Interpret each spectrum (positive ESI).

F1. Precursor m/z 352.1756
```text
123.079	4143 "C8H11O+";
124.002	3662;
124.075	10000 "C7H10NO+";
177.087	2859;
184.096	2844 "C9H14NO3+";
192.065	3120 "C10H10NO3+";
210.076	5952 "C10H12NO4+";
220.059	4004 "C11H10NO4+";
228.085	8584 "C10H14NO5+";
238.070	3423 "C11H12NO5+"
```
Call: C18H26NO6+; most likely C18H25NO6 as [M+H]+. No structure assigned. Confidence 0.96. tR 4.6 min.
Candidates for C18H25NO6 [M+H]+, with the chance of each: Demethyl-harzianic acid, CCCC=CC=CC(O)=C1C(=O)NC(CC(O)(C(=O)O)C(C)C)C1=O, p=0.49; other, p=0.51

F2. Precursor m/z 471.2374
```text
133.100	429 "C10H13+";
145.101	651 "C11H13+";
163.039	10000 "C9H7O3+";
164.042	925;
187.147	2852 "C14H19+";
188.150	462;
189.163	1065 "C14H21+";
351.197	1114 "C23H27O3+";
369.205	1440 "C23H29O4+";
471.239	2158 "C27H35O7+ (precursor)"
```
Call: Composition C27H35O7+; not identified further. Likely class: Benzofurans. Confidence 0.99. tR 4.6 min.

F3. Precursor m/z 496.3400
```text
86.096	608 "C5H12N+";
104.107	2480 "C5H14NO+";
123.040	748;
125.000	1097 "C2H6O4P+";
181.086	493 "C10H13O3+";
184.074	10000;
185.075	608;
236.147	1224;
478.332	611;
496.338	1552 "C24H51NO7P+ (precursor)"
```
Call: Level 3: LPC 16:0 | C24H50NO7P | [M+H]+. tR 5.0 min.

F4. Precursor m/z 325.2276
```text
123.079	530 "C8H11O+";
133.100	331;
148.074	475 "C9H10NO+";
176.106	2942 "C11H14NO+";
253.133	442 "C16H17N2O+ (C5H12 lost)";
281.165	10000 "C18H21N2O+ (C3H8 lost)";
282.168	1804;
296.188	1525;
297.194	453;
325.229	1965 "C21H29N2O+ (precursor)"
```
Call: Composition C21H29N2O+; not identified further. Likely class: Benzene and substituted derivatives. Confidence 1.00. tR 5.2 min.

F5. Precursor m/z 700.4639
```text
120.080	2666 "C8H10N+";
166.085	3936 "C9H12NO2+";
237.121	4419;
252.197	2634 "C15H26NO2+";
351.265	10000;
369.275	7759;
464.348	4333;
482.359	5605;
553.395	2878;
700.464	2466 "C38H62N5O7+ (precursor)"
```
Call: C38H61N5O7, [M+H]+: Scopularide b or an isomer (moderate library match). CCCCCCCCC(C)C1CC(=O)NCC(=O)NC(C(C)C)C(=O)NC(CC(C)C)C(=O)NC(C)C(=O)NC(Cc2ccccc2)C(=O)O1. tR 5.6 min.

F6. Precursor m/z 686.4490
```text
72.081	1520 "C4H10N+";
166.086	1915 "C9H12NO2+";
185.129	1748 "C9H17N2O2+";
237.123	2448 "C12H17N2O3+";
238.180	1843 "C14H24NO2+";
337.249	10000;
338.252	2103;
355.260	3040;
450.333	3730;
521.372	1602
```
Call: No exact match. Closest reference: Scopularide b, CCCCCCCCC(C)C1CC(=O)NCC(=O)NC(C(C)C)C(=O)NC(CC(C)C)C(=O)NC(C)C(=O)NC(Cc2ccccc2)C(=O)O1 ([M+H]+ 700.4644), shifted by -14.0157 (-CH2). That gives C37H59N5O7 ([M+H]+). The scaffold is a hypothesis. tR 5.4 min.

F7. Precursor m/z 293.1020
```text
135.044	1733 "C8H7O2+";
147.045	1841;
163.038	2939 "C9H7O3+";
189.054	2297 "C11H9O3+";
191.032	4573 "C10H7O4+";
193.049	10000 "C10H9O4+";
209.046	3438;
229.085	1993 "C14H13O3+ (CH2O2 + H2O lost)";
237.039	2242 "C11H9O6+ (C4H8 lost)";
247.098	3574 "C14H15O4+ (CH2O2 lost)"
```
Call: C15H17O6+; most likely C15H16O6 as [M+H]+. No structure assigned. Confidence 0.81. tR 3.6 min.

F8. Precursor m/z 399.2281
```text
106.064	3669 "C7H8N+";
107.067	353;
132.045	969 "C8H6NO+";
139.075	327;
150.054	10000 "C8H8NO2+";
151.058	960;
206.119	367;
209.076	303;
311.295	1885;
312.300	640
```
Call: C23H31N2O4+; most likely C23H30N2O4 as [M+H]+. No structure assigned. Likely class: Benzene and substituted derivatives. Confidence 0.94. tR 5.4 min.
Candidates for C23H30N2O4 [M+H]+, with the chance of each: CCCCOC(=O)Nc1ccc(Cc2ccc(NC(=O)OCCCC)cc2)cc1, p=0.19; CC(C)COC(=O)Nc1ccc(Cc2ccc(NC(=O)OCC(C)C)cc2)cc1, p=0.19; other, p=0.62

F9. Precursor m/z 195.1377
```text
79.054	3369 "C6H7+";
81.070	6221 "C6H9+";
91.054	4336 "C7H7+";
93.069	7334 "C7H9+";
95.085	3906 "C7H11+";
105.070	3359 "C8H9+ (C4H10O2 lost)";
107.085	3528 "C8H11+ (C4H8O2 lost)";
131.084	2676 "C10H11+ (C2H8O2 lost)";
133.101	4753 "C10H13+ (C2H6O2 lost)";
135.117	10000 "C10H15+ (C2H4O2 lost)"
```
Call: Composition C12H19O2+; not identified further. Confidence 1.00. tR 3.4 min.

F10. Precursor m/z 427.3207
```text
121.100	894 "C9H13+";
123.040	926;
227.143	839 "C16H19O+";
265.159	905;
267.174	1516 "C19H23O+";
284.178	2407;
285.184	10000 "C19H25O2+";
286.188	2434;
409.311	6982 "C28H41O2+ (H2O lost)";
410.312	1718
```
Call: Composition C28H43O3+; not identified further. Confidence 1.00. tR 5.9 min.

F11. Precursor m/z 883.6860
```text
109.100	4409 "C8H13+";
121.101	2800 "C9H13+";
123.117	2588 "C9H15+";
149.132	4768 "C11H17+";
163.148	3340 "C12H19+";
177.164	2627 "C13H21+";
203.179	2732 "C15H23+";
217.195	2810 "C16H25+";
613.570	10000 "C38H77O5+";
614.574	4795
```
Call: C51H95O11+; most likely C51H94O11 as [M+H]+. No structure assigned. Likely class: Prenol lipids. Confidence 0.83. tR 5.2 min.

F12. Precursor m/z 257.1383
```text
111.044	2583 "C6H7O2+";
117.071	682;
125.023	10000 "C6H5O3+";
133.102	1600 "C10H13+";
137.097	882;
139.039	891 "C7H7O3+";
141.052	950;
153.056	737;
157.048	3384 "C7H9O4+";
167.085	950 "C13H11+ (H10O5 lost)"
```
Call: C13H21O5+; most likely C13H20O5 as [M+H]+. No structure assigned. Confidence 0.97. tR 3.4 min.
Candidates for C13H20O5 [M+H]+, with the chance of each: Nodulisporipyrone B, CCCCCC(O)C(O)c1cc(OC)cc(=O)o1, p=0.45; Xylapyrone B, COc1cc(C(O)CCCCC(C)O)oc(=O)c1, p=0.13; other, p=0.42

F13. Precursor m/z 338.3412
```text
83.086	7192 "C6H11+";
95.085	5435 "C7H11+";
97.100	8403 "C7H13+";
100.075	5142 "C5H10NO+";
107.085	5664 "C8H11+";
111.080	4692 "C7H11O+";
121.100	7124 "C9H13+";
135.116	8145 "C10H15+";
149.132	6577 "C11H17+";
338.342	10000 "C22H44NO+ (precursor)"
```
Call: Composition C22H44NO+; not identified further. Confidence 1.00. tR 6.8 min.

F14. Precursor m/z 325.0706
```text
254.058	405;
281.044	3752 "C16H9O5+ (C2H4O lost)";
282.051	1881;
283.054	235;
297.077	389 "C17H13O5+ (CO lost)";
309.039	424 "C17H9O6+ (CH4 lost)";
310.047	10000;
311.050	1681;
312.054	226;
325.071	5229 "C18H13O6+ (precursor)"
```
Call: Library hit: Sterigmatocystin; C18H12O6; [M+H]+; COc1cc2c(c3oc4cccc(O)c4c(=O)c13)C1C=COC1O2. Compound class: Sterigmatocystins. tR 4.5 min.

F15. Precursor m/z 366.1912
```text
123.080	1112 "C8H11O+";
138.018	10000 "C6H4NO3+";
138.091	3250 "C8H12NO+";
154.049	959 "C7H8NO3+";
198.113	609 "C10H16NO3+";
224.092	1393 "C11H14NO4+";
234.077	1115;
234.113	2568 "C13H16NO3+";
242.102	1421 "C11H16NO5+";
320.187	716
```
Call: C19H28NO6+; most likely C19H27NO6 as [M+H]+. No structure assigned. Confidence 0.95. tR 4.9 min.
Candidates for C19H27NO6 [M+H]+, with the chance of each: Harzianic acid, CCCC=CC=CC(O)=C1C(=O)C(CC(O)(C(=O)O)C(C)C)N(C)C1=O, p=0.45; other, p=0.55

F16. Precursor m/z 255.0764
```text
154.064	2008 "C11H8N+";
155.061	260;
181.076	10000 "C12H9N2+ (C2H2O3 lost)";
182.062	1002;
182.077	1173;
209.071	6406 "C13H9N2O+ (CH2O2 lost)";
210.074	822;
227.081	7388 "C13H11N2O2+ (CO lost)";
228.085	812;
237.067	301
```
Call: C14H11N2O3+; most likely C14H10N2O3 as [M+H]+. No structure assigned. Confidence 1.00. tR 3.8 min.
Candidates for C14H10N2O3 [M+H]+, with the chance of each: 9H-Pyrido(3,4-b)indole-3-carboxylic acid, 1-acetyl-, CC(=O)c1nc(C(=O)O)cc2c1[nH]c1ccccc12, p=0.15; O=C(O)c1cc2c([nH]c3ccccc32)c(C=CO)n1 (in silico), p=0.10; other, p=0.75

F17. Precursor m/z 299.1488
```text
125.023	10000 "C6H5O3+";
126.026	586;
127.038	1183 "C6H7O3+";
137.059	848;
141.054	1163 "C7H9O3+";
153.054	2285 "C8H9O3+";
155.034	659 "C7H7O4+";
156.042	580;
169.050	815 "C8H9O4+";
239.128	3040 "C13H19O4+ (C2H4O2 lost)"
```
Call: C15H23O6+; most likely C15H22O6 as [M+H]+. No structure assigned. Confidence 1.00. tR 3.9 min.
Candidates for C15H22O6 [M+H]+, with the chance of each: CCCCCC(OC(C)=O)C(O)c1cc(OC)cc(=O)o1 (in silico), p=0.20; other, p=0.80

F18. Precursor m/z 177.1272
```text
79.054	2695 "C6H7+ (C6H10O lost)";
91.054	10000 "C7H7+ (C5H10O lost)";
93.070	3538 "C7H9+ (C5H8O lost)";
105.046	2556;
105.070	9980 "C8H9+ (C4H8O lost)";
117.070	3196 "C9H9+ (C3H8O lost)";
129.069	2637 "C10H9+ (C2H8O lost)";
131.085	6377 "C10H11+ (C2H6O lost)";
133.101	8408 "C10H13+ (C2H4O lost)";
159.116	2651 "C12H15+ (H2O lost)"
```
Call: Composition C12H17O+; not identified further. Confidence 1.00. tR 3.4 min.

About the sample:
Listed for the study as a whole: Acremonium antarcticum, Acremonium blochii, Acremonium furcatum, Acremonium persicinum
Mass spectrometer: impact HD
Preparation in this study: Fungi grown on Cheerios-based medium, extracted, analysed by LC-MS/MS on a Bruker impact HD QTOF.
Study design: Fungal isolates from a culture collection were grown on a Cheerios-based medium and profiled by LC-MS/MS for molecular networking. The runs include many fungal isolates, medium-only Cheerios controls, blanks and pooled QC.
Medium: Cheerios-based medium
Method: LC-MS/MS, Bruker impact HD
Data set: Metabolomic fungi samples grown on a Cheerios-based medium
